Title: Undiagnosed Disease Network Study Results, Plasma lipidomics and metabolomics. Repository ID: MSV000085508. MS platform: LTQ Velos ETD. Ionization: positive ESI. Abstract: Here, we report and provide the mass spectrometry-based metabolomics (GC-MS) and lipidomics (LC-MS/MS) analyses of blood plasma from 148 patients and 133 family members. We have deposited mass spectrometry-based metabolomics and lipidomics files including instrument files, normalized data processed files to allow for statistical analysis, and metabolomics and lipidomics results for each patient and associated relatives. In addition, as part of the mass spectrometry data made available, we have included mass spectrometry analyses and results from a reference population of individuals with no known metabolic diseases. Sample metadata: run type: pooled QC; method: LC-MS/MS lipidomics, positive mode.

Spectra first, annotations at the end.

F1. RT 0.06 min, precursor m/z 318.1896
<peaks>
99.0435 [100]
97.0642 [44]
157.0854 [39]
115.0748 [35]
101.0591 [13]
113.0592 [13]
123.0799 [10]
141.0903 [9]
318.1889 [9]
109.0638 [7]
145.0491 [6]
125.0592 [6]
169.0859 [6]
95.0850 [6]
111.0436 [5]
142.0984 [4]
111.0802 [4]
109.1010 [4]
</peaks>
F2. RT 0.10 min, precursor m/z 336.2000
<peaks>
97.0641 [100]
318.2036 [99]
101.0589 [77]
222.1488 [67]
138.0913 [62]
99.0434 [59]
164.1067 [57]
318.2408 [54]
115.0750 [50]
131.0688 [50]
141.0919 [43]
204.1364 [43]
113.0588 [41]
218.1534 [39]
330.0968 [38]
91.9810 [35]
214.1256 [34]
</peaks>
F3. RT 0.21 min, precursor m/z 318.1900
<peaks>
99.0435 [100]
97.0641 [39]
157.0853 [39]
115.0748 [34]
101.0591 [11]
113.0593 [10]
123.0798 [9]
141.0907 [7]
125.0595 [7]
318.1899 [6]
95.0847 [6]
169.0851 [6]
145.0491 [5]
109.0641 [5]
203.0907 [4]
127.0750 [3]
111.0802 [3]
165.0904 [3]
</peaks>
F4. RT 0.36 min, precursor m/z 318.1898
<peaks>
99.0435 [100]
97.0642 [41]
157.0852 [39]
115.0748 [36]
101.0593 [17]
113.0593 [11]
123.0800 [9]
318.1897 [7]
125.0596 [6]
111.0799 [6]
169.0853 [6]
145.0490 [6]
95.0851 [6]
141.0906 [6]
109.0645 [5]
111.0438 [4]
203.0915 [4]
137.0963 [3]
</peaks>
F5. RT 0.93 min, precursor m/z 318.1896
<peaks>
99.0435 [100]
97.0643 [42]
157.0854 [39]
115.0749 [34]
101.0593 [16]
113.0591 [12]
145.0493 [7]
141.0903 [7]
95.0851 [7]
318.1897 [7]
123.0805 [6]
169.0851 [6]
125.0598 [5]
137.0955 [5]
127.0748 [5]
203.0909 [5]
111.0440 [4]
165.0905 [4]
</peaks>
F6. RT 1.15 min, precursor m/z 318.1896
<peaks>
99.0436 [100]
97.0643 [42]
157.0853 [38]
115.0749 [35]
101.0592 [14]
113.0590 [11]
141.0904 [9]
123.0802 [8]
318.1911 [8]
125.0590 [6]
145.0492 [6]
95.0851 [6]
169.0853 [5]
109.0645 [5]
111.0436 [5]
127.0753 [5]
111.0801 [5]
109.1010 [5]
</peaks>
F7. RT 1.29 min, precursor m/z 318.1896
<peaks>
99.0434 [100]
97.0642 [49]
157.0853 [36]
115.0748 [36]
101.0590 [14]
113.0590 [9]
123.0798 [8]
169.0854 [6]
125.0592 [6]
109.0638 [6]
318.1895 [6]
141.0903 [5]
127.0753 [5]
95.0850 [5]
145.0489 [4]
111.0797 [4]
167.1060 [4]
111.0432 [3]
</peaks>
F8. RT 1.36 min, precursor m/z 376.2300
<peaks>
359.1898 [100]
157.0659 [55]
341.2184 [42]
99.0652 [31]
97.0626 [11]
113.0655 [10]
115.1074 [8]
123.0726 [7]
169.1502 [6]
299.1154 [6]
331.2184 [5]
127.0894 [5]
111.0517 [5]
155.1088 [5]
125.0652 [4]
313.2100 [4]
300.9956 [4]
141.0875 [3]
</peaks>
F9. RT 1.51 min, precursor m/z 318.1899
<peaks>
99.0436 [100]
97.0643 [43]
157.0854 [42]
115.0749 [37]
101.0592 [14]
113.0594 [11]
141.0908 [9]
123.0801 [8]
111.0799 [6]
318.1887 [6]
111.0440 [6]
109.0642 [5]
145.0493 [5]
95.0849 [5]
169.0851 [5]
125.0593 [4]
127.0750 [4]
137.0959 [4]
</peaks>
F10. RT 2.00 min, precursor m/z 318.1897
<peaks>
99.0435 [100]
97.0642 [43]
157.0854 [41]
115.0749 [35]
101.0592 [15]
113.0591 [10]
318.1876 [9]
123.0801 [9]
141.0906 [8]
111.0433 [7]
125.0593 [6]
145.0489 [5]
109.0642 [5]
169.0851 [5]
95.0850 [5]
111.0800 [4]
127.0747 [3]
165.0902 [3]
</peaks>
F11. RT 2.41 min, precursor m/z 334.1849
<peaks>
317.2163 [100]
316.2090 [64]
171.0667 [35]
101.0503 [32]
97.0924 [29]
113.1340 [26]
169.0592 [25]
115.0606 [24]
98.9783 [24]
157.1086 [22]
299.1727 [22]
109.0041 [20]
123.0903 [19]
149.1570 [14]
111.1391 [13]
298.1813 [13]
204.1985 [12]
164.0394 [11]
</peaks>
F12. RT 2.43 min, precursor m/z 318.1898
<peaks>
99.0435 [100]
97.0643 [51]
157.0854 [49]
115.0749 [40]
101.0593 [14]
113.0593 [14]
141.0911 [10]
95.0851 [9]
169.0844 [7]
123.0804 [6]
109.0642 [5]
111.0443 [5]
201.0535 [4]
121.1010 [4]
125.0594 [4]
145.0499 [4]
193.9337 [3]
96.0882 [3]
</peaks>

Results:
F1 (318.1896): C15H28NO6+; most likely C15H24O6 as [M+NH4]+. No structure assigned. Estimated probability 0.93.
Peak assignments: m/z 318.1889 precursor | m/z 169.0859 C9H13O3+ | m/z 157.0854 C8H13O3+ | m/z 145.0491 C6H9O4+ | m/z 141.0903 C8H13O2+ | m/z 125.0592 C7H9O2+ | m/z 123.0799 C8H11O+ | m/z 115.0748 C6H11O2+ | m/z 113.0592 C6H9O2+ | m/z 111.0802 C7H11O+ | m/z 111.0436 C6H7O2+ | m/z 109.1010 C8H13+ | m/z 109.0638 C7H9O+ | m/z 101.0591 C5H9O2+ | m/z 99.0435 C5H7O2+ | m/z 97.0642 C6H9O+ | m/z 95.0850 C7H11+
F2 (336.2000): Composition C15H30NO7+; not identified further. Another ion of the same compound would help confirm this.
Peak assignments: m/z 222.1488 C13H20NO2+ | m/z 218.1534 C14H20NO+ | m/z 164.1067 C10H14NO+ | m/z 138.0913 C8H12NO+ | m/z 115.0750 C6H11O2+ | m/z 113.0588 C6H9O2+ | m/z 101.0589 C5H9O2+ | m/z 99.0434 C5H7O2+ | m/z 97.0641 C6H9O+
F3 (318.1900): C15H28NO6+; most likely C15H24O6 as [M+NH4]+. No structure assigned.
Peak assignments: m/z 318.1899 precursor | m/z 169.0851 C9H13O3+ | m/z 157.0853 C8H13O3+ | m/z 145.0491 C6H9O4+ | m/z 141.0907 C8H13O2+ | m/z 125.0595 C7H9O2+ | m/z 123.0798 C8H11O+ | m/z 115.0748 C6H11O2+ | m/z 113.0593 C6H9O2+ | m/z 109.0641 C7H9O+ | m/z 101.0591 C5H9O2+ | m/z 99.0435 C5H7O2+ | m/z 97.0641 C6H9O+ | m/z 95.0847 C7H11+
F4 (318.1898): C15H28NO6+; most likely C15H24O6 as [M+NH4]+. No structure assigned.
Peak assignments: m/z 318.1897 precursor | m/z 203.0915 C9H15O5+ | m/z 169.0853 C9H13O3+ | m/z 157.0852 C8H13O3+ | m/z 145.0490 C6H9O4+ | m/z 141.0906 C8H13O2+ | m/z 125.0596 C7H9O2+ | m/z 123.0800 C8H11O+ | m/z 115.0748 C6H11O2+ | m/z 113.0593 C6H9O2+ | m/z 111.0799 C7H11O+ | m/z 111.0438 C6H7O2+ | m/z 109.0645 C7H9O+ | m/z 101.0593 C5H9O2+ | m/z 99.0435 C5H7O2+ | m/z 97.0642 C6H9O+ | m/z 95.0851 C7H11+
F5 (318.1896): C15H28NO6+; most likely C15H24O6 as [M+NH4]+. No structure assigned. Estimated probability 0.93.
Peak assignments: m/z 318.1897 precursor | m/z 203.0909 C9H15O5+ | m/z 169.0851 C9H13O3+ | m/z 157.0854 C8H13O3+ | m/z 145.0493 C6H9O4+ | m/z 141.0903 C8H13O2+ | m/z 137.0955 C9H13O+ | m/z 127.0748 C7H11O2+ | m/z 125.0598 C7H9O2+ | m/z 123.0805 C8H11O+ | m/z 115.0749 C6H11O2+ | m/z 113.0591 C6H9O2+ | m/z 101.0593 C5H9O2+ | m/z 99.0435 C5H7O2+ | m/z 97.0643 C6H9O+ | m/z 95.0851 C7H11+
F6 (318.1896): Composition C15H28NO6+; not identified further. Estimated probability 0.98.
Peak assignments: m/z 318.1911 precursor | m/z 169.0853 C9H13O3+ | m/z 157.0853 C8H13O3+ | m/z 145.0492 C6H9O4+ | m/z 141.0904 C8H13O2+ | m/z 127.0753 C7H11O2+ | m/z 125.0590 C7H9O2+ | m/z 123.0802 C8H11O+ | m/z 115.0749 C6H11O2+ | m/z 113.0590 C6H9O2+ | m/z 111.0801 C7H11O+ | m/z 111.0436 C6H7O2+ | m/z 109.1010 C8H13+ | m/z 109.0645 C7H9O+ | m/z 101.0592 C5H9O2+ | m/z 99.0436 C5H7O2+ | m/z 97.0643 C6H9O+ | m/z 95.0851 C7H11+
F7 (318.1896): Composition C15H28NO6+; not identified further. Estimated probability 0.99.
Peak assignments: m/z 318.1895 precursor | m/z 169.0854 C9H13O3+ | m/z 157.0853 C8H13O3+ | m/z 145.0489 C6H9O4+ | m/z 141.0903 C8H13O2+ | m/z 127.0753 C7H11O2+ | m/z 125.0592 C7H9O2+ | m/z 123.0798 C8H11O+ | m/z 115.0748 C6H11O2+ | m/z 113.0590 C6H9O2+ | m/z 111.0797 C7H11O+ | m/z 109.0638 C7H9O+ | m/z 101.0590 C5H9O2+ | m/z 99.0434 C5H7O2+ | m/z 97.0642 C6H9O+ | m/z 95.0850 C7H11+
F8 (376.2300): Not annotated.
F9 (318.1899): Composition C15H28NO6+; not identified further.
Peak assignments: m/z 318.1887 precursor | m/z 169.0851 C9H13O3+ | m/z 157.0854 C8H13O3+ | m/z 145.0493 C6H9O4+ | m/z 141.0908 C8H13O2+ | m/z 127.0750 C7H11O2+ | m/z 125.0593 C7H9O2+ | m/z 123.0801 C8H11O+ | m/z 115.0749 C6H11O2+ | m/z 113.0594 C6H9O2+ | m/z 111.0799 C7H11O+ | m/z 111.0440 C6H7O2+ | m/z 109.0642 C7H9O+ | m/z 101.0592 C5H9O2+ | m/z 99.0436 C5H7O2+ | m/z 97.0643 C6H9O+ | m/z 95.0849 C7H11+
F10 (318.1897): Composition C15H28NO6+; not identified further. Estimated probability 0.99.
Peak assignments: m/z 318.1876 precursor | m/z 169.0851 C9H13O3+ | m/z 157.0854 C8H13O3+ | m/z 145.0489 C6H9O4+ | m/z 141.0906 C8H13O2+ | m/z 125.0593 C7H9O2+ | m/z 123.0801 C8H11O+ | m/z 115.0749 C6H11O2+ | m/z 113.0591 C6H9O2+ | m/z 111.0433 C6H7O2+ | m/z 109.0642 C7H9O+ | m/z 101.0592 C5H9O2+ | m/z 99.0435 C5H7O2+ | m/z 97.0642 C6H9O+ | m/z 95.0850 C7H11+
F11 (334.1849): Not annotated.
F12 (318.1898): C15H28NO6+; most likely C15H24O6 as [M+NH4]+. No structure assigned. Estimated probability 0.93.
Peak assignments: m/z 157.0854 C8H13O3+ | m/z 141.0911 C8H13O2+ | m/z 125.0594 C7H9O2+ | m/z 123.0804 C8H11O+ | m/z 121.1010 C9H13+ | m/z 115.0749 C6H11O2+ | m/z 113.0593 C6H9O2+ | m/z 111.0443 C6H7O2+ | m/z 109.0642 C7H9O+ | m/z 101.0593 C5H9O2+ | m/z 99.0435 C5H7O2+ | m/z 97.0643 C6H9O+ | m/z 95.0851 C7H11+
